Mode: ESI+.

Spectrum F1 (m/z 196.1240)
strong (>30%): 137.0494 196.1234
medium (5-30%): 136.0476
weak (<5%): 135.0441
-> Unassigned. Eluted at 56 s.

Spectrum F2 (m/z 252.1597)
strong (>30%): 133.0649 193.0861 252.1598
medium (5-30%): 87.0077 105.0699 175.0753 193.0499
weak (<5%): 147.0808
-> The ion is C14H22NO3+. Estimated probability 1.00. Eluted at 73 s.
Annotated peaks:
252.1598 C14H22NO3+ (precursor)
193.0861 C11H13O3+ loss of C3H9N
175.0753 C11H11O2+ loss of C3H11NO
147.0808 C10H11O+ loss of C4H11NO2
133.0649 C9H9O+ loss of C5H13NO2
105.0699 C8H9+ loss of C6H13NO3
87.0077 C3H3O3+ loss of C11H19N

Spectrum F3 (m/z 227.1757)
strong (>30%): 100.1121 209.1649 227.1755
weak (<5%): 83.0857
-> The ion is C12H23N2O2+. Estimated probability 1.00. Eluted at 29 s.
Annotated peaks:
227.1755 C12H23N2O2+ (precursor)
209.1649 C12H21N2O+ loss of H2O
100.1121 C6H14N+ loss of C6H9NO2
83.0857 C6H11+ loss of C6H12N2O2

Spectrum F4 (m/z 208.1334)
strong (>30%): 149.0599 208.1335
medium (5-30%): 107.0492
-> The ion is C12H18NO2+. Estimated probability 0.99. Eluted at 88 s.
Annotated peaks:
208.1335 C12H18NO2+ (precursor)
149.0599 C9H9O2+ loss of C3H9N
107.0492 C7H7O+ loss of C5H11NO

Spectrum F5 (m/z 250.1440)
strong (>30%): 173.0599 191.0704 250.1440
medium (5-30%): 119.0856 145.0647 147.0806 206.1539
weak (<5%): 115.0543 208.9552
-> The ion is C14H20NO3+. Estimated probability 1.00. Eluted at 44 s.
Annotated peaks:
250.1440 C14H20NO3+ (precursor)
206.1539 C13H20NO+ loss of CO2
191.0704 C11H11O3+ loss of C3H9N
173.0599 C11H9O2+ loss of C3H11NO
147.0806 C10H11O+ loss of C4H9NO2
145.0647 C10H9O+ loss of C4H11NO2
119.0856 C9H11+ loss of C5H9NO3
115.0543 C9H7+ loss of C5H13NO3

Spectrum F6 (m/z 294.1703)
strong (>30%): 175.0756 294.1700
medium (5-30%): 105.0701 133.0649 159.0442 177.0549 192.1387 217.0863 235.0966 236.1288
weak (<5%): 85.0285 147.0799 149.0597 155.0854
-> The ion is C16H24NO4+. Estimated probability 0.99. Eluted at 73 s.
Annotated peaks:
294.1700 C16H24NO4+ (precursor)
236.1288 C13H18NO3+ loss of C3H6O
235.0966 C13H15O4+ loss of C3H9N
217.0863 C13H13O3+ loss of C3H11NO
192.1387 C12H18NO+ loss of C4H6O3
177.0549 C10H9O3+ loss of C6H15NO
175.0756 C11H11O2+ loss of C5H13NO2
159.0442 C10H7O2+ loss of C6H17NO2
155.0854 C12H11+ loss of C4H13NO4
149.0597 C9H9O2+ loss of C7H15NO2
147.0799 C10H11O+ loss of C6H13NO3
133.0649 C9H9O+ loss of C7H15NO3
105.0701 C8H9+ loss of C8H15NO4
85.0285 C4H5O2+

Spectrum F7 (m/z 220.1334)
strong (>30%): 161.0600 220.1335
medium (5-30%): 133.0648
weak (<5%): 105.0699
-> The ion is C13H18NO2+. Estimated probability 0.99. Eluted at 117 s.
Annotated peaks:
220.1335 C13H18NO2+ (precursor)
161.0600 C10H9O2+ loss of C3H9N
133.0648 C9H9O+ loss of C4H9NO
105.0699 C8H9+ loss of C5H9NO2

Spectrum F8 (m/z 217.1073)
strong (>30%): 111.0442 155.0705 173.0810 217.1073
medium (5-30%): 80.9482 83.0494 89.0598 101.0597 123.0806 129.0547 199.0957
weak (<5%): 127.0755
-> The ion is C10H17O5+. Estimated probability 0.99. Eluted at 83 s.
Annotated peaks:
217.1073 C10H17O5+ (precursor)
199.0957 C10H15O4+ loss of H2O
173.0810 C8H13O4+ loss of C2H4O
155.0705 C8H11O3+ loss of C2H6O2
129.0547 C6H9O3+ loss of C4H8O2
127.0755 C7H11O2+ loss of C3H6O3
123.0806 C8H11O+ loss of C2H6O4
111.0442 C6H7O2+ loss of C4H10O3
101.0597 C5H9O2+ loss of C5H8O3
89.0598 C4H9O2+ loss of C6H8O3
83.0494 C5H7O+ loss of C5H10O4

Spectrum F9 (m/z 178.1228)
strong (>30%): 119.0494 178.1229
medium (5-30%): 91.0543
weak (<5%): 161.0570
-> The ion is C11H16NO+. Estimated probability 1.00. Eluted at 60 s.
Ranked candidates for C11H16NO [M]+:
trimethyl(phenacyl)azanium, C[N+](C)(C)CC(=O)c1ccccc1, p=31%
none of these, p=69%
Annotated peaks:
178.1229 C11H16NO+ (precursor)
119.0494 C8H7O+ loss of C3H9N
91.0543 C7H7+ loss of C4H9NO

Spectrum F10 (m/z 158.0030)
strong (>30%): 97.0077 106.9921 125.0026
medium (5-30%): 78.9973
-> No annotation. Eluted at 33 s.

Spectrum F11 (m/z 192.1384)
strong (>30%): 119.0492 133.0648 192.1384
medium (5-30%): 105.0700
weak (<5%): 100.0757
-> The ion is C12H18NO+. Likely class: Benzene and substituted derivatives. Estimated probability 1.00. Eluted at 138 s.
Annotated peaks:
192.1384 C12H18NO+ (precursor)
133.0648 C9H9O+ loss of C3H9N
119.0492 C8H7O+ loss of C4H11N
105.0700 C8H9+ loss of C4H9NO
100.0757 C5H10NO+ loss of C7H8

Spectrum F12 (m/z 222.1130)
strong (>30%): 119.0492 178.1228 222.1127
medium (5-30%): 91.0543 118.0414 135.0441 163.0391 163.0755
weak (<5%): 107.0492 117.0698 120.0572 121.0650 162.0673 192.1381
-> The ion is C12H16NO3+. Estimated probability 1.00. Eluted at 40 s.
Annotated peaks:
222.1127 C12H16NO3+ (precursor)
178.1228 C11H16NO+ loss of CO2
163.0755 C10H11O2+ loss of C2H5NO
163.0391 C9H7O3+ loss of C3H9N
135.0441 C8H7O2+ loss of C4H9NO
121.0650 C8H9O+ loss of C4H7NO2
119.0492 C8H7O+ loss of C4H9NO2
118.0414 C8H6O+•
117.0698 C9H9+ loss of C3H7NO3
107.0492 C7H7O+ loss of C5H9NO2
91.0543 C7H7+ loss of C5H9NO3

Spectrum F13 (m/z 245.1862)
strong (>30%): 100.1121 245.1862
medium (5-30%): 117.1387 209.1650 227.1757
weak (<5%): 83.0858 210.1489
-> Ion C12H25N2O3+, likely [M+H]+ of C12H24N2O3; structure open. Estimated probability 0.99. Eluted at 121 s.
Ranked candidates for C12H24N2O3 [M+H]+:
6-(6-aminohexylamino)-6-oxohexanoic acid, NCCCCCCNC(=O)CCCCC(=O)O (in silico), p=22%
none of these, p=78%
Annotated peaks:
245.1862 C12H25N2O3+ (precursor)
227.1757 C12H23N2O2+ loss of H2O
210.1489 C12H20NO2+ loss of H2O + NH3
209.1650 C12H21N2O+ loss of 2 H2O
117.1387 C6H17N2+ loss of C6H8O3
100.1121 C6H14N+ loss of C6H11NO3
83.0858 C6H11+ loss of C6H14N2O3

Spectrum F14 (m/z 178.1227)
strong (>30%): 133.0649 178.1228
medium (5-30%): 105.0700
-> The ion is C11H16NO+. Estimated probability 0.99. Eluted at 114 s.
Annotated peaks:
178.1228 C11H16NO+ (precursor)
133.0649 C9H9O+ loss of C2H7N
105.0700 C8H9+ loss of C3H7NO

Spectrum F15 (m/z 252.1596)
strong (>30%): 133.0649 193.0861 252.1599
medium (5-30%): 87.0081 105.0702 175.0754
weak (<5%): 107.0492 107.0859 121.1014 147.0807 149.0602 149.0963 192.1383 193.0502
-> The ion is C14H22NO3+. Estimated probability 1.00. Eluted at 43 s.
Annotated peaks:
252.1599 C14H22NO3+ (precursor)
193.0861 C11H13O3+ loss of C3H9N
192.1383 C12H18NO+ loss of C2H4O2
175.0754 C11H11O2+ loss of C3H11NO
149.0963 C10H13O+ loss of C4H9NO2
149.0602 C9H9O2+ loss of C5H13NO
147.0807 C10H11O+ loss of C4H11NO2
133.0649 C9H9O+ loss of C5H13NO2
121.1014 C9H13+ loss of C5H9NO3
107.0859 C8H11+ loss of C6H11NO3
107.0492 C7H7O+ loss of C7H15NO2
105.0702 C8H9+ loss of C6H13NO3
87.0081 C3H3O3+ loss of C11H19N

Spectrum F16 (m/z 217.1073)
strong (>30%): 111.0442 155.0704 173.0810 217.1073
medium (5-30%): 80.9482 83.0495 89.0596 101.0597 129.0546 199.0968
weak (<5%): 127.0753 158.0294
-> The ion is C10H17O5+. Estimated probability 0.99. Eluted at 59 s.
Annotated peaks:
217.1073 C10H17O5+ (precursor)
199.0968 C10H15O4+ loss of H2O
173.0810 C8H13O4+ loss of C2H4O
155.0704 C8H11O3+ loss of C2H6O2
129.0546 C6H9O3+ loss of C4H8O2
127.0753 C7H11O2+ loss of C3H6O3
111.0442 C6H7O2+ loss of C4H10O3
101.0597 C5H9O2+ loss of C5H8O3
89.0596 C4H9O2+ loss of C6H8O3
83.0495 C5H7O+ loss of C5H10O4

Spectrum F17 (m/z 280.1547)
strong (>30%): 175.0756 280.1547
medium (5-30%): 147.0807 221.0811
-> The ion is C15H22NO4+. Estimated probability 1.00. Eluted at 71 s.
Annotated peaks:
280.1547 C15H22NO4+ (precursor)
221.0811 C12H13O4+ loss of C3H9N
175.0756 C11H11O2+ loss of C4H11NO2
147.0807 C10H11O+ loss of C5H11NO3

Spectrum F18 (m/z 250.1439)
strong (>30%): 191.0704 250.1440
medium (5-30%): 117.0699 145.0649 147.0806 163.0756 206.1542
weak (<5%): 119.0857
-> The ion is C14H20NO3+. Estimated probability 1.00. Eluted at 115 s.
Annotated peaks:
250.1440 C14H20NO3+ (precursor)
206.1542 C13H20NO+ loss of CO2
191.0704 C11H11O3+ loss of C3H9N
163.0756 C10H11O2+ loss of C4H9NO
147.0806 C10H11O+ loss of C4H9NO2
145.0649 C10H9O+ loss of C4H11NO2
119.0857 C9H11+ loss of C5H9NO3
117.0699 C9H9+ loss of C5H11NO3

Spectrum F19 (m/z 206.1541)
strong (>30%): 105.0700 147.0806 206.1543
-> The ion is C13H20NO+. Estimated probability 0.99. Eluted at 116 s.
Annotated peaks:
206.1543 C13H20NO+ (precursor)
147.0806 C10H11O+ loss of C3H9N
105.0700 C8H9+ loss of C5H11NO

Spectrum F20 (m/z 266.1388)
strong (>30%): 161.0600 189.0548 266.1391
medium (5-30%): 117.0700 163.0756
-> The ion is C14H20NO4+. Estimated probability 0.98. Eluted at 58 s.
Annotated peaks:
266.1391 C14H20NO4+ (precursor)
189.0548 C11H9O3+ loss of C3H11NO
163.0756 C10H11O2+ loss of C4H9NO2
161.0600 C10H9O2+ loss of C4H11NO2
117.0700 C9H9+ loss of C5H11NO4

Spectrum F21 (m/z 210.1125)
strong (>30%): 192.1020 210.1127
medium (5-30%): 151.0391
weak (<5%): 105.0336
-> The ion is C11H16NO3+. Estimated probability 1.00. Eluted at 42 s.
Annotated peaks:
210.1127 C11H16NO3+ (precursor)
192.1020 C11H14NO2+ loss of H2O
151.0391 C8H7O3+ loss of C3H9N
105.0336 C7H5O+ loss of C4H11NO2

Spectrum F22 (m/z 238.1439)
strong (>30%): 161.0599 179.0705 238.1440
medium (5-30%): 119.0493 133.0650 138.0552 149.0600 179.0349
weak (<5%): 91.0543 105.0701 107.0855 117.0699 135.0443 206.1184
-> The ion is C13H20NO3+. Estimated probability 1.00. Eluted at 67 s.
Annotated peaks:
238.1440 C13H20NO3+ (precursor)
206.1184 C12H16NO2+ loss of CH4O
179.0705 C10H11O3+ loss of C3H9N
161.0599 C10H9O2+ loss of C3H11NO
149.0600 C9H9O2+ loss of C4H11NO
138.0552 C7H8NO2+ loss of C6H12O
135.0443 C8H7O2+ loss of C5H13NO
133.0650 C9H9O+ loss of C4H11NO2
119.0493 C8H7O+ loss of C5H13NO2
117.0699 C9H9+ loss of C4H11NO3
107.0855 C8H11+ loss of C5H9NO3
105.0701 C8H9+ loss of C5H11NO3
91.0543 C7H7+ loss of C6H13NO3

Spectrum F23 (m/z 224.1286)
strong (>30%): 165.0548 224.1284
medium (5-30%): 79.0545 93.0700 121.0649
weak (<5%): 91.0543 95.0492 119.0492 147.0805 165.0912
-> The ion is C12H18NO3+. Estimated probability 1.00. Eluted at 40 s.
Ranked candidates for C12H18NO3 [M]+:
tyrosine betaine, C[N+](C)(C)C(Cc1ccc(O)cc1)C(=O)O, p=10%
C[N+](C)(C)CC(OC(=O)O)c1ccccc1 (in silico), p=5%
none of these, p=85%
Annotated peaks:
224.1284 C12H18NO3+ (precursor)
165.0912 C10H13O2+ loss of C2H5NO
165.0548 C9H9O3+ loss of C3H9N
147.0805 C10H11O+ loss of C2H7NO2
121.0649 C8H9O+ loss of C4H9NO2
119.0492 C8H7O+ loss of C4H11NO2
95.0492 C6H7O+ loss of C6H11NO2
93.0700 C7H9+ loss of C5H9NO3
91.0543 C7H7+ loss of C5H11NO3
79.0545 C6H7+ loss of C6H11NO3

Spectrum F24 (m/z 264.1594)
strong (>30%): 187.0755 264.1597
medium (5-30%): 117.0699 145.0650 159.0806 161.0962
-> The ion is C15H22NO3+. Estimated probability 0.97. Eluted at 104 s.
Annotated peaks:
264.1597 C15H22NO3+ (precursor)
187.0755 C12H11O2+ loss of C3H11NO
161.0962 C11H13O+ loss of C4H9NO2
159.0806 C11H11O+ loss of C4H11NO2
145.0650 C10H9O+ loss of C5H13NO2
117.0699 C9H9+ loss of C6H13NO3

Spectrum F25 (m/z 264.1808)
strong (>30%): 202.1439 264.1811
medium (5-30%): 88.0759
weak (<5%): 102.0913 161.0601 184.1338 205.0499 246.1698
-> The ion is C12H26NO5+. Estimated probability 1.00. Eluted at 63 s.
Annotated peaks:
264.1811 C12H26NO5+ (precursor)
246.1698 C12H24NO4+ loss of H2O
202.1439 C10H20NO3+ loss of C2H6O2
184.1338 C10H18NO2+ loss of C2H8O3
102.0913 C5H12NO+ loss of C7H14O4
88.0759 C4H10NO+ loss of C8H16O4

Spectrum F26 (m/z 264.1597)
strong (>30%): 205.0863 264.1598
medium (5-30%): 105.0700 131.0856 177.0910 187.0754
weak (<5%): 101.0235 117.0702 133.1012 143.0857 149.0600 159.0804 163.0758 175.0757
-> The ion is C15H22NO3+. Estimated probability 1.00. Eluted at 137 s.
Annotated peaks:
264.1598 C15H22NO3+ (precursor)
205.0863 C12H13O3+ loss of C3H9N
187.0754 C12H11O2+ loss of C3H11NO
177.0910 C11H13O2+ loss of C4H9NO
175.0757 C11H11O2+ loss of C4H11NO
163.0758 C10H11O2+ loss of C5H11NO
159.0804 C11H11O+ loss of C4H11NO2
149.0600 C9H9O2+ loss of C6H13NO
143.0857 C11H11+ loss of C4H11NO3
133.1012 C10H13+ loss of C5H9NO3
131.0856 C10H11+ loss of C5H11NO3
117.0702 C9H9+ loss of C6H13NO3
105.0700 C8H9+ loss of C7H13NO3
101.0235 C4H5O3+ loss of C11H17N

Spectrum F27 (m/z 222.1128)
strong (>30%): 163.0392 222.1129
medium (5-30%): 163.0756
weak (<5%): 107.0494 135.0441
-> The ion is C12H16NO3+. Estimated probability 0.98. Eluted at 70 s.
Annotated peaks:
222.1129 C12H16NO3+ (precursor)
163.0756 C10H11O2+ loss of C2H5NO
163.0392 C9H7O3+ loss of C3H9N
135.0441 C8H7O2+ loss of C4H9NO
107.0494 C7H7O+ loss of C5H9NO2

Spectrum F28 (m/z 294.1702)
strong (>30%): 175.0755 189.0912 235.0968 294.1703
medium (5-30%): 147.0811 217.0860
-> The ion is C16H24NO4+. Estimated probability 0.99. Eluted at 129 s.
Annotated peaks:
294.1703 C16H24NO4+ (precursor)
235.0968 C13H15O4+ loss of C3H9N
217.0860 C13H13O3+ loss of C3H11NO
189.0912 C12H13O2+ loss of C4H11NO2
175.0755 C11H11O2+ loss of C5H13NO2
147.0811 C10H11O+ loss of C6H13NO3

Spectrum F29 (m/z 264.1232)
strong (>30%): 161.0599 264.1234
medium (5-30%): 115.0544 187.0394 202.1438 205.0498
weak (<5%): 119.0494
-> The ion is C14H18NO4+. Estimated probability 1.00. Eluted at 42 s.
Annotated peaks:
264.1234 C14H18NO4+ (precursor)
205.0498 C11H9O4+ loss of C3H9N
187.0394 C11H7O3+ loss of C3H11NO
161.0599 C10H9O2+ loss of C4H9NO2
119.0494 C8H7O+ loss of C6H11NO3
115.0544 C9H7+ loss of C5H11NO4

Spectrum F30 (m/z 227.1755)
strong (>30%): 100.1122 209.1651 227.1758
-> The ion is C12H23N2O2+. Estimated probability 1.00. Eluted at 58 s.
Annotated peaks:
227.1758 C12H23N2O2+ (precursor)
209.1651 C12H21N2O+ loss of H2O
100.1122 C6H14N+ loss of C6H9NO2

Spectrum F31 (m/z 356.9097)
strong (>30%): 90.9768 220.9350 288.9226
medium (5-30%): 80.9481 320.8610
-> Unknown. Eluted at 37 s.

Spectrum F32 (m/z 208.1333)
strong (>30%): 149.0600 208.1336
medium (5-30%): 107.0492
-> The ion is C12H18NO2+. Estimated probability 1.00. Eluted at 59 s.
Annotated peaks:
208.1336 C12H18NO2+ (precursor)
149.0600 C9H9O2+ loss of C3H9N
107.0492 C7H7O+ loss of C5H11NO

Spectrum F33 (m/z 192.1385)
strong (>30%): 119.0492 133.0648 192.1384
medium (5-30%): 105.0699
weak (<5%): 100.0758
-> The ion is C12H18NO+. Likely class: Benzene and substituted derivatives. Estimated probability 1.00. Eluted at 90 s.
Annotated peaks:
192.1384 C12H18NO+ (precursor)
133.0648 C9H9O+ loss of C3H9N
119.0492 C8H7O+ loss of C4H11N
105.0699 C8H9+ loss of C4H9NO
100.0758 C5H10NO+ loss of C7H8

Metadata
Acquired on: Q Exactive
Run type: blank
Title: Moorea2021 Diel PearlJam Recharge
